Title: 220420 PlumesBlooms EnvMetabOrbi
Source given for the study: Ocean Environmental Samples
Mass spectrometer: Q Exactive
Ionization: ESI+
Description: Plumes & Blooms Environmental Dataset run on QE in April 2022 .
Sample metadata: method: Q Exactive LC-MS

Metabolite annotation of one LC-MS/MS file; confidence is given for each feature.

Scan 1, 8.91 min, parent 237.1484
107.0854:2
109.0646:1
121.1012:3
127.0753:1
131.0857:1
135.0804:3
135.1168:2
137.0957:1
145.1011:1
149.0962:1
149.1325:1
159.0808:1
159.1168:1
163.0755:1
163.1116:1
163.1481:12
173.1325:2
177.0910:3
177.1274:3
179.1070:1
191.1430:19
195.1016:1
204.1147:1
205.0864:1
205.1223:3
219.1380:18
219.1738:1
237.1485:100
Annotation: Level 3: related to the [M+H]+ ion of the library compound, CC(C(=O)O)=C1CCC2(C)CCC(=O)C(C)C2C1=O, with -CO (-27.9949 Da). Ion C14H21O3+, neutral C14H20O3. The formula is firmer than the structure.
Assigned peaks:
  107.0854: C8H11+
  109.0646: C7H9O+
  121.1012: C9H13+
  131.0857: C10H11+
  135.0804: C9H11O+
  135.1168: C10H15+
  137.0957: C9H13O+
  145.1011: C11H13+
  149.0962: C10H13O+
  149.1325: C11H17+
  159.0808: C11H11O+
  159.1168: C12H15+
  163.1116: C11H15O+
  163.1481: C12H19+
  173.1325: C13H17+
  177.0910: C11H13O2+
  177.1274: C12H17O+
  191.1430: C13H19O+
  205.1223: C13H17O2+
  219.1380: C14H19O2+
  237.1485: precursor

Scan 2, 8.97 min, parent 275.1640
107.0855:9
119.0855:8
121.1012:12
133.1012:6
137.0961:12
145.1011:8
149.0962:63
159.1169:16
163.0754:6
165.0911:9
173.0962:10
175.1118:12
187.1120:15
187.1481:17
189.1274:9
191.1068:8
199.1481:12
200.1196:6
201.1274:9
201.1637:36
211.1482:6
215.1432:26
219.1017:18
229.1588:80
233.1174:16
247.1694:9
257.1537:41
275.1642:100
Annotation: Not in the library, but it fragments like Terrecyclic Acid (C=C1C(=O)CC2C3CCC(C(=O)O)C12CC3(C)C) offset by +26.0157 = +C2H2. That gives C17H22O3 ([M+H]+). The formula is firmer than the structure.
Assigned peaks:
  107.0855: C8H11+
  119.0855: C9H11+
  121.1012: C9H13+
  133.1012: C10H13+
  145.1011: C11H13+
  149.0962: C10H13O+
  159.1169: C12H15+
  165.0911: C10H13O2+
  173.0962: C12H13O+
  175.1118: C12H15O+
  187.1120: C13H15O+
  187.1481: C14H19+
  189.1274: C13H17O+
  191.1068: C12H15O2+
  201.1274: C14H17O+
  201.1637: C15H21+
  211.1482: C16H19+
  215.1432: C15H19O+
  219.1017: C13H15O3+
  229.1588: C16H21O+
  247.1694: C16H23O2+
  257.1537: C17H21O2+
  275.1642: precursor

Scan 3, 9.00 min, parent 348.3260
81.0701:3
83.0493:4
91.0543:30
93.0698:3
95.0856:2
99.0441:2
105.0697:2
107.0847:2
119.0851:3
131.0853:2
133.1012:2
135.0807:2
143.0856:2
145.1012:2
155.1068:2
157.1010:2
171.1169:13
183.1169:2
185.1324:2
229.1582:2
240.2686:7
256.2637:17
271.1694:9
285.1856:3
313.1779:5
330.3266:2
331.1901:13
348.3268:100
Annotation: Ion formula C23H42NO+; adduct and structure open. Likely class: Benzene and substituted derivatives. (p = 0.98).
Assigned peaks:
  81.0701: C6H9+
  83.0493: C5H7O+
  91.0543: C7H7+
  93.0698: C7H9+
  95.0856: C7H11+
  105.0697: C8H9+
  107.0847: C8H11+
  119.0851: C9H11+
  131.0853: C10H11+
  133.1012: C10H13+
  135.0807: C9H11O+
  143.0856: C11H11+
  145.1012: C11H13+
  157.1010: C12H13+
  171.1169: C13H15+
  185.1324: C14H17+
  240.2686: C16H34N+
  256.2637: C16H34NO+
  348.3268: precursor

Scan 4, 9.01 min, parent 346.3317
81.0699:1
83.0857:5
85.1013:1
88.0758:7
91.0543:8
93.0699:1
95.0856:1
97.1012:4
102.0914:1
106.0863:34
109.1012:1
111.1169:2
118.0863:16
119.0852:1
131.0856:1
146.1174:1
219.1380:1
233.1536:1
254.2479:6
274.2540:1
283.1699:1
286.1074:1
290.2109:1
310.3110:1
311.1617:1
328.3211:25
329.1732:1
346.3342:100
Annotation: No annotation.

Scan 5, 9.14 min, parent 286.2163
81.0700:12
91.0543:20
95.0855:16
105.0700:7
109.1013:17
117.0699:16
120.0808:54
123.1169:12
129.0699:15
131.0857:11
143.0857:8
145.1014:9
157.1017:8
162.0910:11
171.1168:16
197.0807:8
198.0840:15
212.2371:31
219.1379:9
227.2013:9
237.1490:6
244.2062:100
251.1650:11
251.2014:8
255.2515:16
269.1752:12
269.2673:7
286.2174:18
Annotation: Ion formula C19H28NO+; adduct and structure open. (p = 0.98).
Assigned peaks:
  81.0700: C6H9+
  91.0543: C7H7+
  95.0855: C7H11+
  105.0700: C8H9+
  109.1013: C8H13+
  117.0699: C9H9+
  120.0808: C8H10N+
  123.1169: C9H15+
  129.0699: C10H9+
  131.0857: C10H11+
  143.0857: C11H11+
  145.1014: C11H13+
  157.1017: C12H13+
  162.0910: C10H12NO+
  171.1168: C13H15+
  244.2062: C17H26N+
  286.2174: precursor

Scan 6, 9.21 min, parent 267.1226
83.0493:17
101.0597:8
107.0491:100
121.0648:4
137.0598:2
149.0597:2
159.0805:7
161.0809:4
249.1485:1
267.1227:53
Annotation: Ion formula C14H19O5+; adduct and structure open. (p = 0.99).
Assigned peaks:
  83.0493: C5H7O+
  101.0597: C5H9O2+
  107.0491: C7H7O+
  159.0805: C11H11O+
  161.0809: C7H13O4+
  267.1227: precursor

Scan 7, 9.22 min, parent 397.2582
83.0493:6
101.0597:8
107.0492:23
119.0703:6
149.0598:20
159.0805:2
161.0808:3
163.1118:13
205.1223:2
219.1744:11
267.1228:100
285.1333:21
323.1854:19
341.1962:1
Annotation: Ion formula C22H37O6+; adduct and structure open. Likely class: Fatty Acyls. (p = 0.99).
Assigned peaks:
  83.0493: C5H7O+
  101.0597: C5H9O2+
  107.0492: C7H7O+
  119.0703: C5H11O3+
  149.0598: C9H9O2+
  163.1118: C11H15O+
  219.1744: C15H23O+
  267.1228: C14H19O5+
  285.1333: C14H21O6+
  323.1854: C18H27O5+

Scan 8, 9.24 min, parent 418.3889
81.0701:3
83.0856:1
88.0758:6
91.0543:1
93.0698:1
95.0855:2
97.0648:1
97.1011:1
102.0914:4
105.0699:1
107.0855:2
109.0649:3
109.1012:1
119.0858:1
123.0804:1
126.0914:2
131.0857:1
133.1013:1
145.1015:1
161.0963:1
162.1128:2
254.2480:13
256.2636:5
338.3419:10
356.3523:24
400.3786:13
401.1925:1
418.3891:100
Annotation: Ion formula probably C24H52NO4+. (p = 0.58).
Assigned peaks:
  81.0701: C6H9+
  83.0856: C6H11+
  88.0758: C4H10NO+
  91.0543: C7H7+
  93.0698: C7H9+
  95.0855: C7H11+
  97.0648: C6H9O+
  97.1011: C7H13+
  102.0914: C5H12NO+
  105.0699: C8H9+
  107.0855: C8H11+
  109.0649: C7H9O+
  109.1012: C8H13+
  119.0858: C9H11+
  123.0804: C8H11O+
  126.0914: C7H12NO+
  131.0857: C10H11+
  133.1013: C10H13+
  145.1015: C11H13+
  162.1128: C7H16NO3+
  256.2636: C16H34NO+
  338.3419: C22H44NO+
  356.3523: C22H46NO2+
  400.3786: C24H50NO3+
  418.3891: precursor

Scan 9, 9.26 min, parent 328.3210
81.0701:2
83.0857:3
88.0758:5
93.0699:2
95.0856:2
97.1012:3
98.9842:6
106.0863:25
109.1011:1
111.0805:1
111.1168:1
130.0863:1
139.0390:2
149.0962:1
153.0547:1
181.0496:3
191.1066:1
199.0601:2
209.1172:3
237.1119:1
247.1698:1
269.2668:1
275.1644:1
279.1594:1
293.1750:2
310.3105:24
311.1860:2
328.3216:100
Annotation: Likely formula C20H41NO2 ([M+H]+, ion C20H42NO2+). (p = 0.81).
Assigned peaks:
  81.0701: C6H9+
  83.0857: C6H11+
  88.0758: C4H10NO+
  93.0699: C7H9+
  95.0856: C7H11+
  97.1012: C7H13+
  106.0863: C4H12NO2+
  109.1011: C8H13+
  111.1168: C8H15+
  310.3105: C20H40NO+
  328.3216: precursor

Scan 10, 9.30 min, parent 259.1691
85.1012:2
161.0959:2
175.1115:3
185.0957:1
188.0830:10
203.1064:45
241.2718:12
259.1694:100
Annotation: Ion formula C17H23O2+; adduct and structure open. (p = 0.99).
Assigned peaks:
  175.1115: C12H15O+
  188.0830: C12H12O2+•
  203.1064: C13H15O2+
  259.1694: precursor

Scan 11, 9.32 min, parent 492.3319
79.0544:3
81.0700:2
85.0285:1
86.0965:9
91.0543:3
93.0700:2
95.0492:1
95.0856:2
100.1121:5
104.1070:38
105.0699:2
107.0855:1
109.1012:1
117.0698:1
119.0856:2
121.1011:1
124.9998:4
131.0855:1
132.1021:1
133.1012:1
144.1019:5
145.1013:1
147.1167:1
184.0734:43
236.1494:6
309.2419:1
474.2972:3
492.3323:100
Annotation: Level 3: LDGTS 18:5 | C28H45NO6 | [M+H]+.
Assigned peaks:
  79.0544: C6H7+
  81.0700: C6H9+
  91.0543: C7H7+
  93.0700: C7H9+
  95.0856: C7H11+
  100.1121: C6H14N+
  105.0699: C8H9+
  119.0856: C9H11+
  144.1019: C7H14NO2+
  236.1494: C10H22NO5+
  492.3323: precursor

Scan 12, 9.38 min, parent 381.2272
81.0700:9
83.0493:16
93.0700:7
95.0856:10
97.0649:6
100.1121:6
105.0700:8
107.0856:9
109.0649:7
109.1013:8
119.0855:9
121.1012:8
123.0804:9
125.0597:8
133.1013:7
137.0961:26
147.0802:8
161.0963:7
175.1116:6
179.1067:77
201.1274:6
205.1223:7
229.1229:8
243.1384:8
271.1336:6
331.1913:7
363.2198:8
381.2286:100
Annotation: Ion formula probably C21H33O6+. (p = 0.80).
Assigned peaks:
  81.0700: C6H9+
  83.0493: C5H7O+
  93.0700: C7H9+
  95.0856: C7H11+
  97.0649: C6H9O+
  105.0700: C8H9+
  107.0856: C8H11+
  109.0649: C7H9O+
  109.1013: C8H13+
  119.0855: C9H11+
  121.1012: C9H13+
  123.0804: C8H11O+
  125.0597: C7H9O2+
  133.1013: C10H13+
  137.0961: C9H13O+
  147.0802: C10H11O+
  161.0963: C11H13O+
  175.1116: C12H15O+
  179.1067: C11H15O2+
  201.1274: C14H17O+
  205.1223: C13H17O2+
  331.1913: C20H27O4+
  381.2286: precursor

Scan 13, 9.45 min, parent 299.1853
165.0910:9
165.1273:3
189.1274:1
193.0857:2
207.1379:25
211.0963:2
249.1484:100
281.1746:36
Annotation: Likely formula C16H26O5 ([M+H]+, ion C16H27O5+). (p = 0.97).
Assigned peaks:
  165.0910: C10H13O2+
  207.1379: C13H19O2+
  249.1484: C15H21O3+
  281.1746: C16H25O4+

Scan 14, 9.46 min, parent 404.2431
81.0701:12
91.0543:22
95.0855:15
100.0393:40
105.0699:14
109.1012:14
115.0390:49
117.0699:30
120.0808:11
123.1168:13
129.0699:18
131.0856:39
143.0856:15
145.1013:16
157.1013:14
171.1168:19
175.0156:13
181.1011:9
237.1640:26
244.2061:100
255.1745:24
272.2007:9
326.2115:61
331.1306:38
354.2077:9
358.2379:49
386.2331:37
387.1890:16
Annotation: Likely formula C23H33NO5 ([M+H]+, ion C23H34NO5+). (p = 0.95).
Assigned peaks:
  81.0701: C6H9+
  91.0543: C7H7+
  95.0855: C7H11+
  100.0393: C4H6NO2+
  105.0699: C8H9+
  109.1012: C8H13+
  115.0390: C5H7O3+
  117.0699: C9H9+
  120.0808: C8H10N+
  123.1168: C9H15+
  129.0699: C10H9+
  131.0856: C10H11+
  143.0856: C11H11+
  145.1013: C11H13+
  157.1013: C12H13+
  171.1168: C13H15+
  181.1011: C14H13+
  237.1640: C18H21+
  244.2061: C17H26N+
  255.1745: C18H23O+
  272.2007: C18H26NO+
  326.2115: C21H28NO2+
  358.2379: C22H32NO3+
  386.2331: C23H32NO4+

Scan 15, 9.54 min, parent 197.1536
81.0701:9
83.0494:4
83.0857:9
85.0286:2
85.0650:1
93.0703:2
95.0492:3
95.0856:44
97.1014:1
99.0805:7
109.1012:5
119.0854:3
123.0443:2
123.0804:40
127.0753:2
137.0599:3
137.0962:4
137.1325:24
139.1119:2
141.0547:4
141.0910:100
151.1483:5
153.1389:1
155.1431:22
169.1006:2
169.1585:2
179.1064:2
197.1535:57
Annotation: Ion formula C12H21O2+; adduct and structure open. (p = 1.00).
Assigned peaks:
  81.0701: C6H9+
  83.0857: C6H11+
  95.0856: C7H11+
  99.0805: C6H11O+
  109.1012: C8H13+
  123.0804: C8H11O+
  137.0962: C9H13O+
  137.1325: C10H17+
  141.0910: C8H13O2+
  151.1483: C11H19+
  155.1431: C10H19O+
  197.1535: precursor

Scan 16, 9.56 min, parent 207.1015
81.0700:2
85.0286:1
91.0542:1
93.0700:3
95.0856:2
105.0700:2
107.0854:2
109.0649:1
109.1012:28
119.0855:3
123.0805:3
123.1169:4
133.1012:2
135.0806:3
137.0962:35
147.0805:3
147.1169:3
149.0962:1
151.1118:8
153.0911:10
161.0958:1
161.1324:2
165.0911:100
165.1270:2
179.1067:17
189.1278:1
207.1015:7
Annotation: Ion formula C12H15O3+; adduct and structure open. (p = 1.00).
Assigned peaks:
  109.1012: C8H13+
  137.0962: C9H13O+
  151.1118: C10H15O+
  153.0911: C9H13O2+
  165.0911: C10H13O2+
  179.1067: C11H15O2+
  207.1015: precursor

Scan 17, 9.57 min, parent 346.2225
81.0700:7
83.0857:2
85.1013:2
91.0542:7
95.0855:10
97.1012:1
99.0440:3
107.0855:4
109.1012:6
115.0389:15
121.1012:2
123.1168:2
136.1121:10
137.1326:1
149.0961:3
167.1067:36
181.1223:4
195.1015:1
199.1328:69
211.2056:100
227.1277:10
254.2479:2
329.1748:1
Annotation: Ion formula probably C17H32NO6+. (p = 0.86).
Assigned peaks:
  81.0700: C6H9+
  91.0542: C7H7+
  95.0855: C7H11+
  109.1012: C8H13+
  115.0389: C5H7O3+
  167.1067: C10H15O2+
  199.1328: C11H19O3+
  211.2056: C14H27O+
  227.1277: C12H19O4+

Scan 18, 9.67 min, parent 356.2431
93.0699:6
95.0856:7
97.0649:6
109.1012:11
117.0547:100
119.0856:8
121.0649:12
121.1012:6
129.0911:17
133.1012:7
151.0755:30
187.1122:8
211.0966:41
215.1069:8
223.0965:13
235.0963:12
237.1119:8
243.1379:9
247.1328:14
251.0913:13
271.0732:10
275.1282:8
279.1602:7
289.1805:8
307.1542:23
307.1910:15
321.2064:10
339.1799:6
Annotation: Likely formula C19H30O5 ([M+NH4]+, ion C19H34NO5+). (p = 0.92).
Assigned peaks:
  93.0699: C7H9+
  95.0856: C7H11+
  97.0649: C6H9O+
  109.1012: C8H13+
  117.0547: C5H9O3+
  119.0856: C9H11+
  121.0649: C8H9O+
  121.1012: C9H13+
  129.0911: C7H13O2+
  133.1012: C10H13+
  151.0755: C9H11O2+
  187.1122: C13H15O+
  211.0966: C11H15O4+
  243.1379: C16H19O2+
  289.1805: C18H25O3+
  307.1910: C18H27O4+
  321.2064: C19H29O4+

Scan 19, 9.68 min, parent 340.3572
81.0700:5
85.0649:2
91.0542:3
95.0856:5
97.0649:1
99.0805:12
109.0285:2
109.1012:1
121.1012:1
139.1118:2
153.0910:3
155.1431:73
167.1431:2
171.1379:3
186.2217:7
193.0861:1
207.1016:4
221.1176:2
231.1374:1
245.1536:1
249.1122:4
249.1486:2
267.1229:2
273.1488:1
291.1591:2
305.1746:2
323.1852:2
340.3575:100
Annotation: Ion formula C22H46NO+; adduct and structure open. (p = 0.99).
Assigned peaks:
  81.0700: C6H9+
  95.0856: C7H11+
  99.0805: C6H11O+
  155.1431: C10H19O+
  186.2217: C12H28N+
  340.3575: precursor

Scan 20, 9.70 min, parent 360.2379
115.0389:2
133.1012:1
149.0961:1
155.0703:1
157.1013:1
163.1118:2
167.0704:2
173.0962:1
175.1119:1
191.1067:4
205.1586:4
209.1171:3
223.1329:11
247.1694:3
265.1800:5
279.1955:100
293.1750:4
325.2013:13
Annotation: Likely formula C18H30O6 ([M+NH4]+, ion C18H34NO6+). (p = 0.91).
Assigned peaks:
  191.1067: C12H15O2+
  265.1800: C16H25O3+
  279.1955: C17H27O3+
  325.2013: C18H29O5+

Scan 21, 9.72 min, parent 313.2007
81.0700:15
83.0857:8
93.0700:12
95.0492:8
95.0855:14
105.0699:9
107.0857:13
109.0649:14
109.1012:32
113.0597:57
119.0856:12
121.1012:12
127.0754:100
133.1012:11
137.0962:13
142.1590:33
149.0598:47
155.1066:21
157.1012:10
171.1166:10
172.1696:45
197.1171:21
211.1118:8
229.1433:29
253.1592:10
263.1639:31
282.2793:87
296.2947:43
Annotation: Ion formula C17H29O5+; adduct and structure open. (p = 0.91).
Assigned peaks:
  81.0700: C6H9+
  83.0857: C6H11+
  93.0700: C7H9+
  95.0492: C6H7O+
  95.0855: C7H11+
  105.0699: C8H9+
  107.0857: C8H11+
  109.0649: C7H9O+
  109.1012: C8H13+
  113.0597: C6H9O2+
  119.0856: C9H11+
  121.1012: C9H13+
  127.0754: C7H11O2+
  133.1012: C10H13+
  137.0962: C9H13O+
  149.0598: C9H9O2+
  155.1066: C9H15O2+
  157.1012: C12H13+
  171.1166: C13H15+
  197.1171: C11H17O3+
  211.1118: C15H15O+
  229.1433: C12H21O4+
  263.1639: C16H23O3+

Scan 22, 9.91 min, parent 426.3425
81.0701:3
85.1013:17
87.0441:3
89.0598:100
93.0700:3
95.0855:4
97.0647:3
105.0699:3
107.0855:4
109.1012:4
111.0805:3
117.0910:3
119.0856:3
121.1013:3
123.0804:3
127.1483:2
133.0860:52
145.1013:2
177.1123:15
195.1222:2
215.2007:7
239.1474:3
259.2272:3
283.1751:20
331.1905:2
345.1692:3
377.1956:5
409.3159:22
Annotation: Likely formula C21H44O7 ([M+NH4]+, ion C21H48NO7+). Likely class: Organooxygen compounds. (p = 0.98).
Assigned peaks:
  85.1013: C6H13+
  89.0598: C4H9O2+
  107.0855: C8H11+
  133.0860: C6H13O3+
  177.1123: C8H17O4+
  215.2007: C13H27O2+
  283.1751: C12H27O7+
  409.3159: C21H45O7+
Chance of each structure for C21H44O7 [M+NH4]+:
  CCCCCCCCCOCCOCCOCCOCCOCCOCCO: 0.27
  other: 0.73
